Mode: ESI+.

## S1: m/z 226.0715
VS > 50 %	138.055 [C7H8NO2+ (C3H4O3 lost)],170.081 [C8H12NO3+ (C2O2 lost)]
S 20–50 %	84.960,90.977,110.060 [C6H8NO+],155.058 [C7H9NO3+•],162.007,163.943,165.042 [C8H7NO3+•],166.050 [C8H8NO3+ (C2H4O2 lost)],181.951,208.061 [C10H10NO4+ (H2O lost)],226.074
M 5–20 %	180.068
Annotation: C10H12NO5+; most likely C10H11NO5 as [M+H]+. No structure assigned. RT = 98 s

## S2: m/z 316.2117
VS > 50 %	102.091 [C5H12NO+]
S 20–50 %	123.117 [C9H15+],316.211 [precursor]
M 5–20 %	81.070 [C6H9+],84.081 [C5H10N+],103.095
W ≤ 5 %	86.097,115.040,124.121,128.108,158.046,179.073
Annotation: C16H30NO5+; most likely C16H29NO5 as [M+H]+. No structure assigned. Class: Fatty Acyls. RT = 102 s.
Ranked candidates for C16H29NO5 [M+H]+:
COC(=O)CCC(=O)OCCN1C(C)(C)CC(O)CC1(C)C 0.11
CC1(C)CC(OC(=O)CCCC(=O)O)CC(C)(C)N1CCO (in silico) 0.03
COC(=O)CCC(=O)OC1CC(C)(C)N(CCO)C(C)(C)C1 (in silico) 0.03
something else 0.83

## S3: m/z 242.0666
VS > 50 %	196.060 [C9H10NO4+ (CH2O2 lost)],224.055 [C10H10NO5+ (H2O lost)]
S 20–50 %	137.047 [C7H7NO2+•],153.055 [C8H9O3+ (C2H3NO3 lost)],181.037 [C8H7NO4+•]
M 5–20 %	110.036,123.044 [C7H7O2+],125.060 [C7H9O2+],136.039 [C7H6NO2+],164.034 [C8H6NO3+ (C2H6O3 lost)],166.013 [C7H4NO4+ (C3H8O2 lost)],179.058 [C9H9NO3+•],197.064,225.059
Annotation: Ion formula C10H12NO6+; adduct and structure open. RT = 124 s

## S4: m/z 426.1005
VS > 50 %	185.042 [C6H10NaO5+]
S 20–50 %	191.055 [C7H11O6+],203.053 [C6H12NaO6+],231.048 [C7H12NaO7+],426.101 [precursor]
M 5–20 %	169.047 [C6H10NaO4+],186.046
W ≤ 5 %	95.010,96.018,141.052 [C5H10NaO3+],218.042,232.051,246.037 [C10H9NNaO5+],409.098
Annotation: C16H21NNaO11+; most likely C16H21NO11 as [M+Na]+. No structure assigned. Class: Organooxygen compounds. RT = 121 s.
Ranked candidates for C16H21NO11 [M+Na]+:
COc1ccc2c(c1OC)OC(OC1OC(CO)C(O)C(O)C1O)C(=O)N2O 0.46
COc1ccc2c(c1)OC(O)(C1(O)C(O)OC(CO)C(O)C1O)C(=O)N2OC 0.05
COc1cc2c(cc1OC)N(O)C(=O)C(OC1OC(CO)C(O)C(O)C1O)O2 (in silico) 0.04
COc1c(CO)ccc2c1OC(OC1OC(CO)C(O)C(O)C1O)C(=O)N2O 0.04
something else 0.41

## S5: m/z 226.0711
VS > 50 %	166.050 [C8H8NO3+ (C2H4O2 lost)]
M 5–20 %	95.049 [C6H7O+],110.060 [C6H8NO+],122.060 [C7H8NO+],123.044 [C7H7O2+],138.055 [C7H8NO2+ (C3H4O3 lost)],151.026,167.053
W ≤ 5 %	141.055
Annotation: Ion formula C10H12NO5+; adduct and structure open. RT = 142 s

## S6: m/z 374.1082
VS > 50 %	166.050 [C8H8NO3+],194.045 [C9H8NO4+]
M 5–20 %	95.049 [C6H7O+],110.060 [C6H8NO+],123.044,138.055 [C7H8NO2+],167.053,195.048,212.055 [C9H10NO5+]
W ≤ 5 %	85.028 [C4H5O2+],122.060 [C7H8NO+],151.026
Annotation: C15H19NO10, [M+H]+: DIMBOA + O-Hex or an isomer (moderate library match). COc1ccc2c(c1)OC(OC1OC(CO)C(O)C(O)C1O)C(=O)N2O. RT = 124 s

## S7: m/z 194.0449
VS > 50 %	110.060 [C6H8NO+ (C3O3 lost)],166.050 [C8H8NO3+ (CO lost)],194.045 [precursor]
S 20–50 %	95.049 [C6H7O+ (C3HNO3 lost)]
M 5–20 %	95.037,122.060 [C7H8NO+ (C2O3 lost)],123.044 [C7H7O2+ (C2HNO2 lost)],138.055 [C7H8NO2+ (C2O2 lost)],149.047 [C8H7NO2+•],151.026,167.053
W ≤ 5 %	107.037,111.063,165.042
Annotation: Ion formula C9H8NO4+; adduct and structure open. RT = 129 s

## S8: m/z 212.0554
VS > 50 %	166.050 [C8H8NO3+ (CH2O2 lost)],194.045 [C9H8NO4+ (H2O lost)]
S 20–50 %	110.060 [C6H8NO+]
M 5–20 %	95.049 [C6H7O+],122.060 [C7H8NO+ (C2H2O4 lost)],123.044 [C7H7O2+ (C2H3NO3 lost)],138.055 [C7H8NO2+ (C2H2O3 lost)],149.047,151.026,167.053,195.048
W ≤ 5 %	95.037,111.063,141.054
Annotation: Ion formula C9H10NO5+; adduct and structure open. Class: Benzoxazines. RT = 128 s

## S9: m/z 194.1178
VS > 50 %	135.044 [C8H7O2+ (C3H9N lost)],194.118 [precursor]
M 5–20 %	136.047,150.055 [C8H8NO2+ (C3H8 lost)],178.050
W ≤ 5 %	107.049 [C7H7O+ (C4H9NO lost)],113.964,123.044 [C7H7O2+ (C4H9N lost)],131.974,139.063,140.070 [C7H10NO2+ (C4H6 lost)],161.060,166.050,177.055
Annotation: Ion formula C11H16NO2+; adduct and structure open. RT = 101 s

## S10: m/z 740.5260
VS > 50 %	599.502 [C39H67O4+]
S 20–50 %	81.070 [C6H9+],95.086 [C7H11+],109.102,600.507
M 5–20 %	79.055 [C6H7+],93.070 [C7H9+],123.118,161.134,263.239,306.282,337.276,538.618,601.525
Annotation: [M+H]+ of PE 36:4, C41H74NO8P (rule-based lipid annotation). RT = 203 s

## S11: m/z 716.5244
VS > 50 %	575.501 [C37H67O4+]
S 20–50 %	81.071 [C6H9+],95.086 [C7H11+],576.507
M 5–20 %	109.102 [C8H13+],123.118 [C9H15+],197.978,294.017,393.366,397.016,412.474,577.523
W ≤ 5 %	80.986,193.913
Annotation: phosphatidylethanolamine; PE 34:2; C39H74NO8P; [M+H]+. RT = 196 s

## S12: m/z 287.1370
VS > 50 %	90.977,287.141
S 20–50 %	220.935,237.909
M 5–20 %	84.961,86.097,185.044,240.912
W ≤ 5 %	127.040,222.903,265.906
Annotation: Unassigned. RT = 98 s

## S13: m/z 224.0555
VS > 50 %	196.060 [C9H10NO4+ (CO lost)],224.055 [precursor]
S 20–50 %	137.047 [C7H7NO2+•],179.058 [C9H9NO3+•]
M 5–20 %	110.036 [C6H6O2+•],123.044 [C7H7O2+],125.060 [C7H9O2+ (C3HNO3 lost)],136.039 [C7H6NO2+ (C3H4O3 lost)],153.042 [C7H7NO3+•],164.034 [C8H6NO3+ (C2H4O2 lost)],166.014 [C7H4NO4+ (C3H6O lost)],180.029 [C8H6NO4+ (C2H4O lost)],181.037 [C8H7NO4+•],197.064
Annotation: Ion formula C10H10NO5+; adduct and structure open. RT = 124 s

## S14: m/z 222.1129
VS > 50 %	222.113 [precursor]
S 20–50 %	119.049 [C8H7O+],155.975,163.039 [C9H7O3+ (C3H9N lost)],177.957,178.123 [C11H16NO+ (CO2 lost)],200.972
M 5–20 %	91.054 [C7H7+],102.091 [C5H12NO+],113.964,159.969,163.075 [C10H11O2+ (C2H5NO lost)],176.981,199.996
Annotation: Ion formula C12H16NO3+; adduct and structure open. RT = 98 s

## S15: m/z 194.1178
VS > 50 %	135.044 [C8H7O2+ (C3H9N lost)],194.118 [precursor]
M 5–20 %	150.055 [C8H8NO2+ (C3H8 lost)],178.050
W ≤ 5 %	107.049 [C7H7O+ (C4H9NO lost)],113.964,131.974,136.048,137.047,139.063,140.070 [C7H10NO2+ (C4H6 lost)],166.050,170.973,181.037
Annotation: Ion formula C11H16NO2+; adduct and structure open. RT = 95 s

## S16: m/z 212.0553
VS > 50 %	166.050 [C8H8NO3+ (CH2O2 lost)],194.045 [C9H8NO4+ (H2O lost)]
S 20–50 %	110.060 [C6H8NO+]
M 5–20 %	95.049 [C6H7O+],122.060 [C7H8NO+ (C2H2O4 lost)],123.044 [C7H7O2+ (C2H3NO3 lost)],138.055 [C7H8NO2+ (C2H2O3 lost)],149.047,151.026,167.053,195.048
W ≤ 5 %	107.037,111.063,141.055
Annotation: Ion formula C9H10NO5+; adduct and structure open. Class: Benzoxazines. RT = 123 s

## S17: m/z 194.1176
VS > 50 %	135.044 [C8H7O2+ (C3H9N lost)],194.118 [precursor]
M 5–20 %	136.047,150.055 [C8H8NO2+ (C3H8 lost)],161.060,178.050
W ≤ 5 %	105.070 [C8H9+ (C3H7NO2 lost)],107.049 [C7H7O+ (C4H9NO lost)],113.964,122.060,133.065 [C9H9O+ (C2H7NO lost)],139.063,140.070 [C7H10NO2+ (C4H6 lost)],166.050
Annotation: Ion formula C11H16NO2+; adduct and structure open. RT = 89 s

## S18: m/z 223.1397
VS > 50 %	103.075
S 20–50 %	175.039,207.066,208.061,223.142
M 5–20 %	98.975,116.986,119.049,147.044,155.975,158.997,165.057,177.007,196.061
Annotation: Not annotated. RT = 116 s

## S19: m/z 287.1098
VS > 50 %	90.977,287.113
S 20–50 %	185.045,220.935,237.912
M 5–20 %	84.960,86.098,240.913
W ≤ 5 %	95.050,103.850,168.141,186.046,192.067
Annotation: No confident match or formula. RT = 97 s

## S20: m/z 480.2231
VS > 50 %	209.081 [C11H13O4+]
S 20–50 %	149.060 [C9H9O2+],177.055 [C10H9O3+],181.086 [C10H13O3+]
M 5–20 %	93.033 [C6H5O+],106.041,121.065 [C8H9O+],125.060 [C7H9O2+],153.091 [C9H13O2+],210.085
W ≤ 5 %	150.063,167.070,178.058,182.093
Annotation: C24H34NO9+; most likely C24H30O9 as [M+NH4]+. No structure assigned. RT = 148 s

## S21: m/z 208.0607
VS > 50 %	84.960,166.050 [C8H8NO3+ (C2H2O lost)]
S 20–50 %	143.997,167.053
M 5–20 %	102.970,125.986,136.040 [C7H6NO2+ (C3H4O2 lost)],149.060 [C9H9O2+ (CHNO2 lost)],164.035 [C8H6NO3+ (C2H4O lost)],165.042,208.063
W ≤ 5 %	95.049 [C6H7O+],120.981,154.050 [C7H8NO3+ (C3H2O lost)]
Annotation: Ion formula C10H10NO4+; adduct and structure open. Possibly formed in the source. RT = 127 s

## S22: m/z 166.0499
VS > 50 %	166.050 [precursor]
M 5–20 %	95.049 [C6H7O+ (C2HNO2 lost)],110.060 [C6H8NO+ (C2O2 lost)],122.060 [C7H8NO+ (CO2 lost)],123.044 [C7H7O2+ (HNCO lost)]
W ≤ 5 %	84.960,96.052,107.037,111.063,124.047,138.055 [C7H8NO2+ (CO lost)],141.054,151.026 [C7H5NO3+•]
Annotation: Tentative: Coixol (C8H7NO3, [M+H]+), COc1ccc2[nH]c(=O)oc2c1, or a close isomer. Class: Benzoxazoles. RT = 118 s

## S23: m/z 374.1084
VS > 50 %	166.050 [C8H8NO3+],194.045 [C9H8NO4+]
M 5–20 %	110.061,167.056,195.051,212.058
W ≤ 5 %	85.029 [C4H5O2+],95.050 [C6H7O+],123.045,335.115
Annotation: Level 3: C15H19NO10 | [M+H]+ | DIMBOA + O-Hex or isomer | C1(CO)OC(OC2Oc3cc(OC)ccc3N(O)C2=O)C(O)C(O)C1O. RT = 109 s

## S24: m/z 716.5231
VS > 50 %	575.504 [C37H67O4+],576.506
S 20–50 %	81.070 [C6H9+],95.086 [C7H11+]
M 5–20 %	83.086 [C6H11+],85.102 [C6H13+],90.978,93.070 [C7H9+],109.102 [C8H13+],123.118 [C9H15+],263.240,577.524
W ≤ 5 %	107.086 [C8H11+],617.277
Annotation: Lipid: PE 34:2 (C39H74NO8P, [M+H]+). RT = 202 s

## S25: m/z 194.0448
VS > 50 %	110.060 [C6H8NO+ (C3O3 lost)],166.050 [C8H8NO3+ (CO lost)],194.045 [precursor]
S 20–50 %	95.049 [C6H7O+ (C3HNO3 lost)]
M 5–20 %	95.037,122.060 [C7H8NO+ (C2O3 lost)],123.044 [C7H7O2+ (C2HNO2 lost)],138.055 [C7H8NO2+ (C2O2 lost)],149.047 [C8H7NO2+•],150.055 [C8H8NO2+ (CO2 lost)],151.026 [C7H5NO3+•],153.055,167.053,178.050
Annotation: Ion formula C9H8NO4+; adduct and structure open. RT = 124 s

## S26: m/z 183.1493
VS > 50 %	100.076 [C5H10NO+ (C5H9N lost)],156.138 [C9H18NO+ (HCN lost)]
M 5–20 %	83.049 [C5H7O+],85.065 [C5H9O+ (C5H10N2 lost)],101.079,157.142,183.149 [precursor]
W ≤ 5 %	84.081,84.960,113.964
Annotation: C10H19N2O+; most likely C10H18N2O as [M+H]+. No structure assigned. RT = 172 s

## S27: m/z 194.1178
VS > 50 %	135.044 [C8H7O2+ (C3H9N lost)],194.118 [precursor]
M 5–20 %	136.047,150.055 [C8H8NO2+ (C3H8 lost)],178.050
W ≤ 5 %	93.070,107.049 [C7H7O+ (C4H9NO lost)],113.963,133.065,137.047,139.063,140.071 [C7H10NO2+ (C4H6 lost)],170.973,172.953
Annotation: Ion formula C11H16NO2+; adduct and structure open. RT = 84 s

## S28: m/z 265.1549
VS > 50 %	177.055 [C10H9O3+ (C4H12N2 lost)]
S 20–50 %	145.028 [C9H5O2+]
M 5–20 %	178.058,248.128 [C14H18NO3+ (NH3 lost)],265.154 [precursor]
W ≤ 5 %	89.107 [C4H13N2+],146.033
Annotation: Ion formula C14H21N2O3+; adduct and structure open. Class: Cinnamic acids and derivatives. RT = 97 s

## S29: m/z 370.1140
VS > 50 %	162.055 [C9H8NO2+]
S 20–50 %	190.050 [C10H8NO3+],208.061 [C10H10NO4+]
M 5–20 %	85.029 [C4H5O2+],124.088,163.059,191.056,204.069
W ≤ 5 %	97.030,127.040,140.071,209.066
Annotation: C16H20NO9+; most likely C16H19NO9 as [M+H]+. No structure assigned. Class: Indoles and derivatives. RT = 83 s.
Ranked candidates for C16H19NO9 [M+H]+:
7-hydroxy-2-oxindole-3-acetic acid beta-glucoside, O=C(O)CC1C(=O)Nc2c(OC3OC(CO)C(O)C(O)C3O)cccc21 0.15
something else 0.85

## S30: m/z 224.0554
VS > 50 %	138.055 [C7H8NO2+ (C3H2O3 lost)],196.060 [C9H10NO4+ (CO lost)],224.055 [precursor]
S 20–50 %	137.047 [C7H7NO2+•],179.058 [C9H9NO3+•]
M 5–20 %	110.060 [C6H8NO+],121.065 [C8H9O+],123.044 [C7H7O2+],164.034 [C8H6NO3+ (C2H4O2 lost)],165.042,166.014 [C7H4NO4+ (C3H6O lost)],166.049 [C8H8NO3+ (C2H2O2 lost)],180.029 [C8H6NO4+ (C2H4O lost)],181.037 [C8H7NO4+•]
Annotation: Ion formula C10H10NO5+; adduct and structure open. RT = 129 s

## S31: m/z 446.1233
VS > 50 %	171.011 [C7H7O3S+]
M 5–20 %	130.050 [C5H8NO3+],172.015,179.016 [C9H7O2S+],197.027 [C9H9O3S+],300.052 [C12H14NO6S+],317.080 [C12H17N2O6S+],371.091 [C15H19N2O7S+ (C2H5NO2 lost)]
W ≤ 5 %	84.045 [C4H6NO+],129.066 [C5H9N2O2+],139.041,140.070,143.018 [C2H7O7+],173.009
Annotation: C17H24N3O9S+; most likely C17H23N3O9S as [M+H]+. No structure assigned. Class: Carboxylic acids and derivatives. RT = 96 s.
Ranked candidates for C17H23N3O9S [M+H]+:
COc1cc(O)cc(SCC(NC(=O)CCC(N)C(=O)O)C(=O)NCC(=O)O)c1O 0.07
Cc1c(O)cc(O)c(O)c1SCC(NC(=O)CCC(N)C(=O)O)C(=O)NCC(=O)O (in silico) 0.04
Cc1cc(O)c(O)c(O)c1SCC(NC(=O)CCC(N)C(=O)O)C(=O)NCC(=O)O (in silico) 0.04
Cc1c(SCC(NC(=O)CCC(N)C(=O)O)C(=O)NCC(=O)O)cc(O)c(O)c1O (in silico) 0.03
something else 0.82

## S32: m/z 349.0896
VS > 50 %	185.042 [C6H10NaO5+],349.089 [precursor]
M 5–20 %	186.045,187.036 [C9H8NaO3+]
W ≤ 5 %	90.977
Annotation: C15H18NaO8+; most likely C15H18O8 as [M+Na]+. No structure assigned. RT = 103 s.
Ranked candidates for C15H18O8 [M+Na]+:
O=C(C=Cc1ccccc1O)OC1OC(CO)C(O)C(O)C1O 0.08
O=C(O)C=Cc1ccccc1OC1OC(CO)C(O)C(O)C1O 0.05
O=C(O)C=Cc1ccc(OC2OC(CO)C(O)C(O)C2O)cc1 0.05
Coumaroyl Hexoside, O=C(C=Cc1ccc(O)cc1)OC1OC(CO)C(O)C(O)C1O 0.05
something else 0.77

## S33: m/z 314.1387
VS > 50 %	177.055 [C10H9O3+ feruloyl acylium]
S 20–50 %	121.065 [C8H9O+ (piece *CCc1ccc(O)cc1)],145.028 [C9H5O2+],314.138 [precursor]
M 5–20 %	178.058,232.928
W ≤ 5 %	93.070 [C7H9+],117.033 [C8H5O+],122.068,146.032,250.939
Annotation: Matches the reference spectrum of feruloyltyramine. Formula C18H19NO4, ion [M+H]+, structure COc1cc(C=CC(=O)NCCc2ccc(O)cc2)ccc1O. RT = 189 s

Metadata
Source: Zea mays with Bacillus subtilis
MS platform: Q-Exactive
Preparation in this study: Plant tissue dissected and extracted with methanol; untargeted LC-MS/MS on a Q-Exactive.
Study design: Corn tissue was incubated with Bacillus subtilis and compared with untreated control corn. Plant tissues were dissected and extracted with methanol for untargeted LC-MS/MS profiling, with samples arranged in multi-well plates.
Material: corn plant tissue
Treatment: Bacillus subtilis inoculation
Extract: methanol
Project: Corn-Bacillus Interaction V
Tags: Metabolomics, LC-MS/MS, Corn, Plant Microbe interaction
